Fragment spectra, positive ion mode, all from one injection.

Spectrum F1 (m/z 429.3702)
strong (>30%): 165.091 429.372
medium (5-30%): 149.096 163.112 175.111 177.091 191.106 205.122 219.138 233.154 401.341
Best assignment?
Composition C29H49O2+; not identified further. It comes off at 1141 s.
Possible structures (probability): Cc1c(C)c2c(c(C)c1O)C=CC(C)(CCCC(C)CCCC(C)CCCC(C)C)O2 as [M+H]+ 0.12 | Tocopherylquinone, CC1=C(C)C(=O)C(CCC(C)(O)CCCC(C)CCCC(C)CCCC(C)C)=C(C)C1=O as [M+H-H2O]+ 0.09 | Cc1c(C)c2c(c(C)c1O)CCC(C)(CCCC(C)CCCC(C)CCCC(C)(C)O)O2 as [M+H-H2O]+ 0.04 | 13-hydroxy-alpha-tocopherol, Cc1c(C)c2c(c(C)c1O)CCC(C)(CCCC(C)CCCC(C)CCCC(C)CO)O2 as [M+H-H2O]+ 0.03 | none of these 0.72
Annotated peaks: 149.096: C10H13O+ | 163.112: C11H15O+ | 165.091: C10H13O2+ | 175.111: C12H15O+ | 177.091: C11H13O2+ | 191.106: C12H15O2+ | 205.122: C13H17O2+ | 219.138: C14H19O2+ | 233.154: C15H21O2+ | 401.341: C27H45O2+ | 429.372: C29H49O2+ (precursor)

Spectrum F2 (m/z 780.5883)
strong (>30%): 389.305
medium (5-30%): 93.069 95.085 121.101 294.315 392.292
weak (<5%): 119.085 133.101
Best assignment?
Composition C45H83NO7P+; not identified further. Likely class: Glycerophospholipids. It comes off at 1369 s.
Annotated peaks: 93.069: C7H9+ | 95.085: C7H11+ | 119.085: C9H11+ | 121.101: C9H13+ | 133.101: C10H13+ | 294.315: C20H40N+ | 389.305: C25H41O3+ | 392.292: C20H43NO4P+

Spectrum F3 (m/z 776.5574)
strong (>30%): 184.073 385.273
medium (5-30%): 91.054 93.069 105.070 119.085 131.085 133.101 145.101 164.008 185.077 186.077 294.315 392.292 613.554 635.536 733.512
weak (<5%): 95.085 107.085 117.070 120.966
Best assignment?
Composition C45H79NO7P+; not identified further. Likely class: Glycerophospholipids. It comes off at 1301 s.
Annotated peaks: 91.054: C7H7+ | 93.069: C7H9+ | 95.085: C7H11+ | 105.070: C8H9+ | 107.085: C8H11+ | 117.070: C9H9+ | 119.085: C9H11+ | 131.085: C10H11+ | 133.101: C10H13+ | 145.101: C11H13+ | 184.073: C5H15NO4P+ | 294.315: C20H40N+ | 385.273: C25H37O3+ | 392.292: C20H43NO4P+ | 613.554: C41H73O3+

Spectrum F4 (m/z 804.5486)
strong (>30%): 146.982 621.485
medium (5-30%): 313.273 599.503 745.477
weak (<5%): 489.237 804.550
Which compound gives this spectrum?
C44H80NNaO8P+; most likely C44H80NO8P as [M+Na]+. No structure assigned. It comes off at 1133 s.
Annotated peaks: 146.982: C2H5NaO4P+ | 313.273: C19H37O3+ | 489.237: C25H39NaO6P+ | 599.503: C39H67O4+ | 745.477: C41H71NaO8P+ | 804.550: C44H80NNaO8P+ (precursor)

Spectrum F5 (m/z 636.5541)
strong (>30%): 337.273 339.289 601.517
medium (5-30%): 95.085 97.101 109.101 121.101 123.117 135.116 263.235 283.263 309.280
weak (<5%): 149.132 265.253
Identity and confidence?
[M+NH4]+ of DG 18:1_18:2, C39H70O5 (rule-based lipid annotation). Double-bond positions are not determined. It comes off at 1348 s.
Annotated peaks: 95.085: C7H11+ | 97.101: C7H13+ | 109.101: C8H13+ | 121.101: C9H13+ | 123.117: C9H15+ | 135.116: C10H15+ | 149.132: C11H17+ | 265.253: C18H33O+ | 283.263: C18H35O2+ | 337.273: C21H37O3+ | 339.289: C21H39O3+ | 601.517: C39H69O4+

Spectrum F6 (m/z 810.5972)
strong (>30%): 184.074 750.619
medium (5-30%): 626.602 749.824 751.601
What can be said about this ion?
phosphatidylcholine; PC 38:4; C46H84NO8P; [M+H]+. Sum composition; the individual chains are not resolved. It comes off at 1252 s.
Annotated peaks: 184.074: C5H15NO4P+ | 751.601: C45H84O6P+

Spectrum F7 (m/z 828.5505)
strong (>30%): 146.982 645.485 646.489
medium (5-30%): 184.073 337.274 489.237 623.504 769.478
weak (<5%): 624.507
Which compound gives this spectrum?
C46H80NNaO8P+; most likely C46H80NO8P as [M+Na]+. No structure assigned. Likely class: Glycerophospholipids. It comes off at 1039 s.
Annotated peaks: 146.982: C2H5NaO4P+ | 337.274: C21H37O3+ | 489.237: C25H39NaO6P+ | 623.504: C41H67O4+ | 769.478: C43H71NaO8P+

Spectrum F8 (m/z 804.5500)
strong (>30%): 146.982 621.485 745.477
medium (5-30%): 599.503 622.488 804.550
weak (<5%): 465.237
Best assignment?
C44H80NNaO8P+; most likely C44H80NO8P as [M+Na]+. No structure assigned. Likely class: Glycerophospholipids. It comes off at 1057 s.
Annotated peaks: 146.982: C2H5NaO4P+ | 465.237: C23H39NaO6P+ | 599.503: C39H67O4+ | 745.477: C41H71NaO8P+ | 804.550: C44H80NNaO8P+ (precursor)

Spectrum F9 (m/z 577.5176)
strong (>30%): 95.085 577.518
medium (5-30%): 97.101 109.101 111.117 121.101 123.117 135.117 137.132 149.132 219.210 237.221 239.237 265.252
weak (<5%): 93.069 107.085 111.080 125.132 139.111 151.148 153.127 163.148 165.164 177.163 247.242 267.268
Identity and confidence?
Composition C37H69O4+; not identified further. Likely class: Glycerolipids. It comes off at 1008 s.
Annotated peaks: 93.069: C7H9+ | 95.085: C7H11+ | 97.101: C7H13+ | 107.085: C8H11+ | 109.101: C8H13+ | 111.080: C7H11O+ | 111.117: C8H15+ | 121.101: C9H13+ | 123.117: C9H15+ | 125.132: C9H17+ | 135.117: C10H15+ | 137.132: C10H17+ | 139.111: C9H15O+ | 149.132: C11H17+ | 151.148: C11H19+ | 153.127: C10H17O+ | 163.148: C12H19+ | 165.164: C12H21+ | 177.163: C13H21+ | 219.210: C16H27+ | 237.221: C16H29O+ | 239.237: C16H31O+ | 247.242: C18H31+ | 265.252: C18H33O+ | 267.268: C18H35O+ | 577.518: C37H69O4+ (precursor)

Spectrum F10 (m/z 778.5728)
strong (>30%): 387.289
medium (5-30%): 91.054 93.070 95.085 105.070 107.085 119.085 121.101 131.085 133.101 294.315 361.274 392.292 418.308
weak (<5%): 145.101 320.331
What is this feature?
Composition C45H81NO7P+; not identified further. Likely class: Glycerophospholipids. It comes off at 1317 s.
Annotated peaks: 91.054: C7H7+ | 93.070: C7H9+ | 95.085: C7H11+ | 105.070: C8H9+ | 107.085: C8H11+ | 119.085: C9H11+ | 121.101: C9H13+ | 131.085: C10H11+ | 133.101: C10H13+ | 145.101: C11H13+ | 294.315: C20H40N+ | 320.331: C22H42N+ | 361.274: C23H37O3+ | 387.289: C25H39O3+ | 392.292: C20H43NO4P+ | 418.308: C22H45NO4P+

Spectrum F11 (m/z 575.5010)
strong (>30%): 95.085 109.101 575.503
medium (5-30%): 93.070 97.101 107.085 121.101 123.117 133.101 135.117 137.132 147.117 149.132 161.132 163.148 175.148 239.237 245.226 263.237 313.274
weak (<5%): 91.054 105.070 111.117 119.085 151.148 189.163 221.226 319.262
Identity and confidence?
Composition C37H67O4+; not identified further. Likely class: Glycerolipids. It comes off at 1344 s.
Annotated peaks: 91.054: C7H7+ | 93.070: C7H9+ | 95.085: C7H11+ | 97.101: C7H13+ | 105.070: C8H9+ | 107.085: C8H11+ | 109.101: C8H13+ | 111.117: C8H15+ | 119.085: C9H11+ | 121.101: C9H13+ | 123.117: C9H15+ | 133.101: C10H13+ | 135.117: C10H15+ | 137.132: C10H17+ | 147.117: C11H15+ | 149.132: C11H17+ | 151.148: C11H19+ | 161.132: C12H17+ | 163.148: C12H19+ | 175.148: C13H19+ | 189.163: C14H21+ | 221.226: C16H29+ | 239.237: C16H31O+ | 245.226: C18H29+ | 263.237: C18H31O+ | 313.274: C19H37O3+ | 319.262: C21H35O2+ | 575.503: C37H67O4+ (precursor)

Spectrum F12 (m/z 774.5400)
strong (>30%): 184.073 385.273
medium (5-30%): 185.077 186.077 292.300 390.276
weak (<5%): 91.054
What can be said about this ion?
Composition C45H77NO7P+; not identified further. Likely class: Glycerophospholipids. It comes off at 1194 s.
Annotated peaks: 91.054: C7H7+ | 184.073: C5H15NO4P+ | 292.300: C20H38N+ | 385.273: C25H37O3+ | 390.276: C20H41NO4P+

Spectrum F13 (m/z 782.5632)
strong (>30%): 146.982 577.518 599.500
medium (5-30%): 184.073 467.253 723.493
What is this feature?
[M+Na]+ of PC 34:1, C42H82NO8P. It comes off at 1225 s.
Annotated peaks: 146.982: C2H5NaO4P+ | 467.253: C23H41NaO6P+ | 577.518: C37H69O4+ | 599.500: C37H68NaO4+ | 723.493: C39H73NaO8P+

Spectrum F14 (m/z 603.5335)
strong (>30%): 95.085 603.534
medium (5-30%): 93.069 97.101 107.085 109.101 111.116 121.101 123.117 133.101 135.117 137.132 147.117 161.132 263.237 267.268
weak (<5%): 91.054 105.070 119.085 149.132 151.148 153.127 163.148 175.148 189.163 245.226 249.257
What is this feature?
C39H71O4+; most likely C39H72O5 as [M+H-H2O]+. No structure assigned. Likely class: Glycerolipids. It comes off at 1035 s.
Annotated peaks: 91.054: C7H7+ | 93.069: C7H9+ | 95.085: C7H11+ | 97.101: C7H13+ | 105.070: C8H9+ | 107.085: C8H11+ | 109.101: C8H13+ | 111.116: C8H15+ | 119.085: C9H11+ | 121.101: C9H13+ | 123.117: C9H15+ | 133.101: C10H13+ | 135.117: C10H15+ | 137.132: C10H17+ | 147.117: C11H15+ | 149.132: C11H17+ | 151.148: C11H19+ | 153.127: C10H17O+ | 161.132: C12H17+ | 163.148: C12H19+ | 175.148: C13H19+ | 189.163: C14H21+ | 245.226: C18H29+ | 249.257: C18H33+ | 263.237: C18H31O+ | 267.268: C18H35O+ | 603.534: C39H71O4+ (precursor)

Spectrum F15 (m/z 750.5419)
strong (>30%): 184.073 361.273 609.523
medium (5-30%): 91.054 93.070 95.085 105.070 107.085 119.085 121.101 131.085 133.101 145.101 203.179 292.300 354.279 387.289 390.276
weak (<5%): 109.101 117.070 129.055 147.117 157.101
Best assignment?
Composition C43H77NO7P+; not identified further. Likely class: Glycerophospholipids. It comes off at 1204 s.
Annotated peaks: 91.054: C7H7+ | 93.070: C7H9+ | 95.085: C7H11+ | 105.070: C8H9+ | 107.085: C8H11+ | 109.101: C8H13+ | 117.070: C9H9+ | 119.085: C9H11+ | 121.101: C9H13+ | 129.055: C6H9O3+ | 131.085: C10H11+ | 133.101: C10H13+ | 145.101: C11H13+ | 147.117: C11H15+ | 157.101: C12H13+ | 184.073: C5H15NO4P+ | 203.179: C15H23+ | 292.300: C20H38N+ | 354.279: C24H36NO+ | 361.273: C23H37O3+ | 387.289: C25H39O3+ | 390.276: C20H41NO4P+ | 609.523: C41H69O3+

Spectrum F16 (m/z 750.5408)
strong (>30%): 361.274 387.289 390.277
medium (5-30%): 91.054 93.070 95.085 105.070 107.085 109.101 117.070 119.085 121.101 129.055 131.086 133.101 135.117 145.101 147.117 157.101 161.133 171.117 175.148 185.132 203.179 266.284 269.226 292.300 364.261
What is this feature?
Composition C43H77NO7P+; not identified further. Likely class: Glycerophospholipids. It comes off at 1221 s.
Annotated peaks: 91.054: C7H7+ | 93.070: C7H9+ | 95.085: C7H11+ | 105.070: C8H9+ | 107.085: C8H11+ | 109.101: C8H13+ | 117.070: C9H9+ | 119.085: C9H11+ | 121.101: C9H13+ | 129.055: C6H9O3+ | 131.086: C10H11+ | 133.101: C10H13+ | 135.117: C10H15+ | 145.101: C11H13+ | 147.117: C11H15+ | 157.101: C12H13+ | 161.133: C12H17+ | 171.117: C13H15+ | 175.148: C13H19+ | 185.132: C14H17+ | 203.179: C15H23+ | 266.284: C18H36N+ | 269.226: C20H29+ | 292.300: C20H38N+ | 361.274: C23H37O3+ | 364.261: C18H39NO4P+ | 387.289: C25H39O3+ | 390.277: C20H41NO4P+

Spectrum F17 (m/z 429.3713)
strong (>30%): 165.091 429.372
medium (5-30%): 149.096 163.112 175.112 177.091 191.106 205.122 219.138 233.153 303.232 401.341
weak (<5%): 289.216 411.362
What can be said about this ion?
Composition C29H49O2+; not identified further. Likely class: Prenol lipids. It comes off at 964 s.
Annotated peaks: 149.096: C10H13O+ | 163.112: C11H15O+ | 165.091: C10H13O2+ | 175.112: C12H15O+ | 177.091: C11H13O2+ | 191.106: C12H15O2+ | 205.122: C13H17O2+ | 219.138: C14H19O2+ | 233.153: C15H21O2+ | 289.216: C19H29O2+ | 303.232: C20H31O2+ | 401.341: C27H45O2+ | 411.362: C29H47O+ | 429.372: C29H49O2+ (precursor)

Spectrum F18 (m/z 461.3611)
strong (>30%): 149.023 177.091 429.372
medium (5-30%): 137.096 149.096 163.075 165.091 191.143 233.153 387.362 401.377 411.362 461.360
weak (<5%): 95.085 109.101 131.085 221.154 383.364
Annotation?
Tentative composition C29H49O4+. It comes off at 973 s.
Annotated peaks: 95.085: C7H11+ | 109.101: C8H13+ | 131.085: C10H11+ | 137.096: C9H13O+ | 149.023: C8H5O3+ | 149.096: C10H13O+ | 163.075: C10H11O2+ | 165.091: C10H13O2+ | 177.091: C11H13O2+ | 191.143: C13H19O+ | 221.154: C14H21O2+ | 233.153: C15H21O2+ | 387.362: C27H47O+ | 461.360: C29H49O4+ (precursor)

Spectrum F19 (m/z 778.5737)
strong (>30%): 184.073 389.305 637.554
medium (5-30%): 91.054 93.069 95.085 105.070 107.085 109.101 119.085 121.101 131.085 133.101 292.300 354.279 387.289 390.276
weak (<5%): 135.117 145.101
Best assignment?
Composition C45H81NO7P+; not identified further. Likely class: Glycerophospholipids. It comes off at 1308 s.
Annotated peaks: 91.054: C7H7+ | 93.069: C7H9+ | 95.085: C7H11+ | 105.070: C8H9+ | 107.085: C8H11+ | 109.101: C8H13+ | 119.085: C9H11+ | 121.101: C9H13+ | 131.085: C10H11+ | 133.101: C10H13+ | 135.117: C10H15+ | 145.101: C11H13+ | 184.073: C5H15NO4P+ | 292.300: C20H38N+ | 354.279: C24H36NO+ | 387.289: C25H39O3+ | 389.305: C25H41O3+ | 390.276: C20H41NO4P+ | 637.554: C43H73O3+

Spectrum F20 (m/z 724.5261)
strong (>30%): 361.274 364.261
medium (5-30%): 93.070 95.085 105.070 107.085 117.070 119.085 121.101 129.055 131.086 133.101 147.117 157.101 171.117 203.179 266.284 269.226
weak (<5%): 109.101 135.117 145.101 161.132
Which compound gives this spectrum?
Composition C41H75NO7P+; not identified further. It comes off at 1212 s.
Annotated peaks: 93.070: C7H9+ | 95.085: C7H11+ | 105.070: C8H9+ | 107.085: C8H11+ | 109.101: C8H13+ | 117.070: C9H9+ | 119.085: C9H11+ | 121.101: C9H13+ | 129.055: C6H9O3+ | 131.086: C10H11+ | 133.101: C10H13+ | 135.117: C10H15+ | 145.101: C11H13+ | 147.117: C11H15+ | 157.101: C12H13+ | 161.132: C12H17+ | 171.117: C13H15+ | 203.179: C15H23+ | 266.284: C18H36N+ | 269.226: C20H29+ | 361.274: C23H37O3+ | 364.261: C18H39NO4P+

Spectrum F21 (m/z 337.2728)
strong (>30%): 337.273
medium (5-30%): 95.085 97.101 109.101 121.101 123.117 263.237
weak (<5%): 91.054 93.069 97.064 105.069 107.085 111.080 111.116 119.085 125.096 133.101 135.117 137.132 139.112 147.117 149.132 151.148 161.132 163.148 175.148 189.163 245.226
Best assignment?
Composition C21H37O3+; not identified further. Possibly formed in the source. It comes off at 1351 s.
Annotated peaks: 91.054: C7H7+ | 93.069: C7H9+ | 95.085: C7H11+ | 97.064: C6H9O+ | 97.101: C7H13+ | 105.069: C8H9+ | 107.085: C8H11+ | 109.101: C8H13+ | 111.080: C7H11O+ | 111.116: C8H15+ | 119.085: C9H11+ | 121.101: C9H13+ | 123.117: C9H15+ | 125.096: C8H13O+ | 133.101: C10H13+ | 135.117: C10H15+ | 137.132: C10H17+ | 139.112: C9H15O+ | 147.117: C11H15+ | 149.132: C11H17+ | 151.148: C11H19+ | 161.132: C12H17+ | 163.148: C12H19+ | 175.148: C13H19+ | 189.163: C14H21+ | 245.226: C18H29+ | 263.237: C18H31O+ | 337.273: C21H37O3+ (precursor)

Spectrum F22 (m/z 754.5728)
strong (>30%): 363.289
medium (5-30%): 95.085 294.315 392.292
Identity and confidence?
Composition C43H81NO7P+; not identified further. Likely class: Glycerophospholipids. It comes off at 1345 s.
Annotated peaks: 95.085: C7H11+ | 294.315: C20H40N+ | 363.289: C23H39O3+ | 392.292: C20H43NO4P+

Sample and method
Acquired on: LTQ Velos ETD
Study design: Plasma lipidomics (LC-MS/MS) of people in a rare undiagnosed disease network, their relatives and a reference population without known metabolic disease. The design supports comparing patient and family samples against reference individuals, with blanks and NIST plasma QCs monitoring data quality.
Run type: pooled QC
Method: LC-MS/MS lipidomics positive mode
Title: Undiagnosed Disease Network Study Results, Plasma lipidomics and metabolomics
